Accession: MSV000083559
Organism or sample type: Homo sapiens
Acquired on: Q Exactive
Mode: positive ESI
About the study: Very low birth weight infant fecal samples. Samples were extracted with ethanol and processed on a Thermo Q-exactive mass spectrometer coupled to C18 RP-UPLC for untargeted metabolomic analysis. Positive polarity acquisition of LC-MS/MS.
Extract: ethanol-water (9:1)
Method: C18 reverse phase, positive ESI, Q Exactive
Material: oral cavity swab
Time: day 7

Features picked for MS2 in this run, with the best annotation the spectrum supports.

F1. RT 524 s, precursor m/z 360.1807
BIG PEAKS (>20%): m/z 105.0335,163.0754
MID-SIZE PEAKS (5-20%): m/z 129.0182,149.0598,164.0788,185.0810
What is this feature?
C20H26NO5+; most likely C20H22O5 as [M+NH4]+. No structure assigned. Likely class: Benzene and substituted derivatives. Estimated probability 0.95.
Candidates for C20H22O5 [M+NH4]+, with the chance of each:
- 0.30 Di(propylene glycol) dibenzoate, CC(COCC(C)OC(=O)c1ccccc1)OC(=O)c1ccccc1
- 0.14 2-(2-benzoyloxypropoxy)propyl benzoate, CC(COC(=O)c1ccccc1)OCC(C)OC(=O)c1ccccc1
- 0.08 3-(3-benzoyloxypropoxy)propyl benzoate, O=C(OCCCOCCCOC(=O)c1ccccc1)c1ccccc1
- 0.07 2-(1-benzoyloxypropan-2-yloxy)propyl benzoate, CC(COC(=O)c1ccccc1)OC(C)COC(=O)c1ccccc1
- 0.41 not listed
Assigned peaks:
- m/z 185.0810 C9H13O4+
- m/z 163.0754 C10H11O2+
- m/z 149.0598 C9H9O2+
- m/z 129.0182 C5H5O4+
- m/z 105.0335 C7H5O+

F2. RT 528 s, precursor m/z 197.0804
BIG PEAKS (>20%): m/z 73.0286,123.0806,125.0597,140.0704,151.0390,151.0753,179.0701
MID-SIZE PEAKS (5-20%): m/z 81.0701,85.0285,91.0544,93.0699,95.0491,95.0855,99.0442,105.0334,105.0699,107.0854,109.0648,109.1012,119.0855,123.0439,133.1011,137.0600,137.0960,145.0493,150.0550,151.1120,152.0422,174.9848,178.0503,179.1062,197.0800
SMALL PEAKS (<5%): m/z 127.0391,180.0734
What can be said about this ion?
C10H13O4+; most likely C10H12O4 as [M+H]+. No structure assigned. Estimated probability 0.84.
Assigned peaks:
- m/z 197.0800 C10H13O4+ (precursor)
- m/z 179.0701 C10H11O3+ (loss of H2O)
- m/z 151.0753 C9H11O2+ (loss of CH2O2)
- m/z 151.0390 C8H7O3+ (loss of C2H6O)
- m/z 145.0493 C6H9O4+ (loss of C4H4)
- m/z 137.0600 C8H9O2+ (loss of C2H4O2)
- m/z 127.0391 C6H7O3+ (loss of C4H6O)
- m/z 125.0597 C7H9O2+ (loss of C3H4O2)
- m/z 123.0439 C7H7O2+ (loss of C3H6O2)
- m/z 119.0855 C9H11+ (loss of CH2O4)
- m/z 109.1012 C8H13+ (loss of C2O4)
- m/z 109.0648 C7H9O+ (loss of C3H4O3)
- m/z 107.0854 C8H11+ (loss of C2H2O4)
- m/z 105.0699 C8H9+ (loss of C2H4O4)
- m/z 105.0334 C7H5O+ (loss of C3H8O3)
- m/z 99.0442 C5H7O2+ (loss of C5H6O2)
- m/z 95.0855 C7H11+
- m/z 95.0491 C6H7O+
- m/z 93.0699 C7H9+
- m/z 91.0544 C7H7+
- m/z 85.0285 C4H5O2+
- m/z 81.0701 C6H9+
- m/z 73.0286 C3H5O2+

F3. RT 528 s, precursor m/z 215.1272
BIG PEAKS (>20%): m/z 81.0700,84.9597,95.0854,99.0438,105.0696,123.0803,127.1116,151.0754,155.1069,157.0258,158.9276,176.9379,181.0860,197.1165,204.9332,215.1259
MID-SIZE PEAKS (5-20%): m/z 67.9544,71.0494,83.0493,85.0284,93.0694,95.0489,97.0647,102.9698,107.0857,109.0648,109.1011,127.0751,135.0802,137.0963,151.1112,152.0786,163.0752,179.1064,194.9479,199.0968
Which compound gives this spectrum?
The ion is C11H19O4+. This ion alone may not settle the call. Estimated probability 0.91.
Assigned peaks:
- m/z 215.1259 C11H19O4+ (precursor)
- m/z 199.0968 C10H15O4+ (loss of CH4)
- m/z 197.1165 C11H17O3+ (loss of H2O)
- m/z 181.0860 C10H13O3+ (loss of CH6O)
- m/z 179.1064 C11H15O2+ (loss of 2 H2O)
- m/z 163.0752 C10H11O2+ (loss of CH8O2)
- m/z 155.1069 C9H15O2+ (loss of C2H4O2)
- m/z 151.1112 C10H15O+ (loss of CH2O2 + H2O)
- m/z 151.0754 C9H11O2+ (loss of C2H8O2)
- m/z 137.0963 C9H13O+ (loss of C2H6O3)
- m/z 127.1116 C8H15O+ (loss of C3H4O3)
- m/z 127.0751 C7H11O2+ (loss of C4H8O2)
- m/z 109.1011 C8H13+
- m/z 109.0648 C7H9O+
- m/z 107.0857 C8H11+
- m/z 105.0696 C8H9+
- m/z 99.0438 C5H7O2+
- m/z 97.0647 C6H9O+
- m/z 95.0854 C7H11+
- m/z 95.0489 C6H7O+
- m/z 93.0694 C7H9+
- m/z 85.0284 C4H5O2+
- m/z 83.0493 C5H7O+
- m/z 81.0700 C6H9+
- m/z 71.0494 C4H7O+

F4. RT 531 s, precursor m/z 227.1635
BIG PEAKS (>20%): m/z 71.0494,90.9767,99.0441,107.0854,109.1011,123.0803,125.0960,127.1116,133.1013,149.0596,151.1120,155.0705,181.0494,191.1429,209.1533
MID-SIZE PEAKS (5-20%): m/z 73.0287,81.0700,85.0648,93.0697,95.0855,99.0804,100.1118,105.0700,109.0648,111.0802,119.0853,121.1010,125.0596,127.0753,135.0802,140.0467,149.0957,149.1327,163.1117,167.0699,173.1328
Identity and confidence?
C13H23O3+; most likely C13H22O3 as [M+H]+. No structure assigned. Estimated probability 0.97.
Assigned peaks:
- m/z 209.1533 C13H21O2+ (loss of H2O)
- m/z 191.1429 C13H19O+ (loss of 2 H2O)
- m/z 173.1328 C13H17+ (loss of 3 H2O)
- m/z 163.1117 C11H15O+ (loss of C2H8O2)
- m/z 155.0705 C8H11O3+ (loss of C5H12)
- m/z 151.1120 C10H15O+ (loss of C3H8O2)
- m/z 149.1327 C11H17+ (loss of C2H6O3)
- m/z 149.0957 C10H13O+ (loss of C3H10O2)
- m/z 127.1116 C8H15O+
- m/z 127.0753 C7H11O2+
- m/z 125.0596 C7H9O2+
- m/z 119.0853 C9H11+
- m/z 111.0802 C7H11O+
- m/z 109.1011 C8H13+
- m/z 109.0648 C7H9O+
- m/z 107.0854 C8H11+
- m/z 105.0700 C8H9+
- m/z 99.0804 C6H11O+
- m/z 99.0441 C5H7O2+
- m/z 95.0855 C7H11+
- m/z 93.0697 C7H9+
- m/z 85.0648 C5H9O+
- m/z 81.0700 C6H9+
- m/z 73.0287 C3H5O2+
- m/z 71.0494 C4H7O+

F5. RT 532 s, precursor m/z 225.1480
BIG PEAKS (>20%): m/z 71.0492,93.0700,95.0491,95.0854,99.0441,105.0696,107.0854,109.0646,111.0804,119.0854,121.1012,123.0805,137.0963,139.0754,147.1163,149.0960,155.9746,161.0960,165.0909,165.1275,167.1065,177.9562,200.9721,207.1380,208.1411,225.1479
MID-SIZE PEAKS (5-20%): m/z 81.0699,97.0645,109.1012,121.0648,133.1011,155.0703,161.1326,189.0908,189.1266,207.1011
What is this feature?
The ion is C13H21O3+. Estimated probability 1.00.
Assigned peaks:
- m/z 225.1479 C13H21O3+ (precursor)
- m/z 207.1380 C13H19O2+ (loss of H2O)
- m/z 189.1266 C13H17O+ (loss of 2 H2O)
- m/z 167.1065 C10H15O2+ (loss of C3H6O)
- m/z 165.1275 C11H17O+ (loss of C2H4O2)
- m/z 165.0909 C10H13O2+ (loss of C3H8O)
- m/z 161.1326 C12H17+ (loss of CH2O2 + H2O)
- m/z 161.0960 C11H13O+ (loss of C2H8O2)
- m/z 155.0703 C8H11O3+ (loss of C5H10)
- m/z 149.0960 C10H13O+ (loss of C3H8O2)
- m/z 147.1163 C11H15+ (loss of C2H6O3)
- m/z 139.0754 C8H11O2+ (loss of C5H10O)
- m/z 137.0963 C9H13O+ (loss of C4H8O2)
- m/z 121.0648 C8H9O+
- m/z 119.0854 C9H11+
- m/z 111.0804 C7H11O+
- m/z 109.1012 C8H13+
- m/z 109.0646 C7H9O+
- m/z 107.0854 C8H11+
- m/z 105.0696 C8H9+
- m/z 99.0441 C5H7O2+
- m/z 97.0645 C6H9O+
- m/z 95.0854 C7H11+
- m/z 95.0491 C6H7O+
- m/z 93.0700 C7H9+
- m/z 81.0699 C6H9+
- m/z 71.0492 C4H7O+
